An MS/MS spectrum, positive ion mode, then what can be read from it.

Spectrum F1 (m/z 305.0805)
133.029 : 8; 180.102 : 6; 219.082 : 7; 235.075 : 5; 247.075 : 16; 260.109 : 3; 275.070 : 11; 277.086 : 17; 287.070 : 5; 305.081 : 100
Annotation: The ion is C19H13O4+. (p = 0.97). Elutes at 3.3 min.
Peak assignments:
  305.081 C19H13O4+ precursor
  277.086 C18H13O3+ (CO lost)
  275.070 C18H11O3+ (CH2O lost)
  235.075 C16H11O2+ (C3H2O2 lost)
  219.082 C16H11O+ (C3H2O3 lost)
  133.029 C8H5O2+

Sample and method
Study organism: Homo sapiens
MS platform: Q Exactive
Method: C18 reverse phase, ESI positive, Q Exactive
Extract: methanol-water (1:1)
Data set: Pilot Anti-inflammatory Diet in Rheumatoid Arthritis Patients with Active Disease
Tags: rheumatoid arthritis, diet
